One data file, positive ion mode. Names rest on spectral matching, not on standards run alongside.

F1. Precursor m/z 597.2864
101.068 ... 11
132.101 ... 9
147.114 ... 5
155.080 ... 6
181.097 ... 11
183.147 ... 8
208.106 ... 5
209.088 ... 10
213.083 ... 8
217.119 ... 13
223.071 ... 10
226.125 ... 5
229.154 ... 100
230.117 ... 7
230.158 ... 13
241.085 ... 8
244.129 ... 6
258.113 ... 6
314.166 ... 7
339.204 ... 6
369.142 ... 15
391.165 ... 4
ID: C26H41N6O10+; most likely C26H40N6O10 as [M+H]+. No structure assigned. It comes off at 2.8 min.
Peak assignments: 369.142 = C15H21N4O7+; 258.113 = C15H16NO3+; 244.129 = C10H18N3O4+; 230.117 = C14H16NO2+; 229.154 = C11H21N2O3+; 226.125 = C15H16NO+; 213.083 = C4H13N4O6+; 209.088 = C5H13N4O5+; 181.097 = C9H13N2O2+; 147.114 = C6H15N2O2+; 132.101 = C6H14NO2+

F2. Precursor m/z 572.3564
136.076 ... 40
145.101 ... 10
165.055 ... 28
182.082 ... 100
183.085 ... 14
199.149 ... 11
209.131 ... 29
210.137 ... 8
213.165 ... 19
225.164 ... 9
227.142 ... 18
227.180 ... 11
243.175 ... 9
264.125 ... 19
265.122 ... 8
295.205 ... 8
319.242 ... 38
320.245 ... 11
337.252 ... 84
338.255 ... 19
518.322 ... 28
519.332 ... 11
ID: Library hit: Tyr-CA; C33H49NO7; [M+H]+; CC(CCC(=O)NC(Cc1ccc(O)cc1)C(=O)O)C1CCC2C3C(O)CC4CC(O)CCC4(C)C3CC(O)C12C. It comes off at 5.0 min.
Peak assignments: 519.332 = C30H47O7+ loss of C3H3N; 518.322 = C33H44NO4+ loss of 3 H2O; 337.252 = C24H33O+; 319.242 = C24H31+; 295.205 = C21H27O+; 264.125 = C14H18NO4+ (piece *C(C)CCC(=O)NC(Cc1ccc(O)cc1)C(=O)O); 243.175 = C17H23O+; 227.180 = C17H23+; 227.142 = C16H19O+; 225.164 = C17H21+; 213.165 = C16H21+; 209.131 = C16H17+; 199.149 = C15H19+; 182.082 = C9H12NO3+ (piece *NC(Cc1ccc(O)cc1)C(=O)O); 165.055 = C9H9O3+ (piece *C(Cc1ccc(O)cc1)C(=O)O); 145.101 = C11H13+; 136.076 = C8H10NO+ tyrosine immonium

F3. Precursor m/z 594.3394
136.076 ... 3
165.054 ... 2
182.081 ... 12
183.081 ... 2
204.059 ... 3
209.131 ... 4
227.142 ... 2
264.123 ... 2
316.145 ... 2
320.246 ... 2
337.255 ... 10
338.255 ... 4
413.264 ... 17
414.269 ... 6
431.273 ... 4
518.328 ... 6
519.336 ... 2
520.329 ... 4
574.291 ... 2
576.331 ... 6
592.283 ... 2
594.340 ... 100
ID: Level 3: C33H49NO7 | [M+Na]+ | Tyr-CA or isomer | CC(CCC(=O)NC(Cc1ccc(O)cc1)C(=O)O)C1CCC2C3C(O)CC4CC(O)CCC4(C)C3CC(O)C12C. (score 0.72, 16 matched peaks). It comes off at 5.0 min.
Peak assignments: 594.340 = C33H49NNaO7+ precursor; 576.331 = C33H47NNaO6+ loss of H2O; 519.336 = C30H47O7+ loss of C3H2NNa; 338.255 = C16H36NO6+; 182.081 = C9H12NO3+; 136.076 = C8H10NO+

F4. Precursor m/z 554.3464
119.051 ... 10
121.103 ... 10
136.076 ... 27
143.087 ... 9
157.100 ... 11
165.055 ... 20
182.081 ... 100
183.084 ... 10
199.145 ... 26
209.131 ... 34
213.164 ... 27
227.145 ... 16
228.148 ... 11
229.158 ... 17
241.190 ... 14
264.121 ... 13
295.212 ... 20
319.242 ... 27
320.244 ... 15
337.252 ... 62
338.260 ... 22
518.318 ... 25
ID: Ion formula C33H48NO6+; adduct and structure open. Likely class: Steroids and steroid derivatives. It comes off at 5.0 min.
Peak assignments: 337.252 = C24H33O+; 320.244 = C16H34NO5+; 319.242 = C24H31+; 295.212 = C14H31O6+; 264.121 = C14H18NO4+; 229.158 = C16H21O+; 227.145 = C16H19O+; 213.164 = C16H21+; 209.131 = C16H17+; 182.081 = C9H12NO3+; 165.055 = C9H9O3+; 157.100 = C12H13+; 143.087 = C11H11+; 136.076 = C8H10NO+; 121.103 = C9H13+; 119.051 = C8H7O+

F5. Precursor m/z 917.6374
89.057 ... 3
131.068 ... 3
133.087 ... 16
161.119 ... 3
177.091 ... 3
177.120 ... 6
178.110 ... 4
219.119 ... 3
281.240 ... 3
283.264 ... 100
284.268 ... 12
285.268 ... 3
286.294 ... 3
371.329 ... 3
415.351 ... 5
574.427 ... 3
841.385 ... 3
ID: Ion formula C46H93O17+; adduct and structure open. Another ion of the same compound would help confirm this. It comes off at 8.3 min.
Peak assignments: 283.264 = C18H35O2+; 133.087 = C6H13O3+

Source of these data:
Acquired on: maXis
Setting: bioreactor
Time: 0 h
Treatment: Tyrosocholic acid
Study: Bile Acid Bioreactor Samples
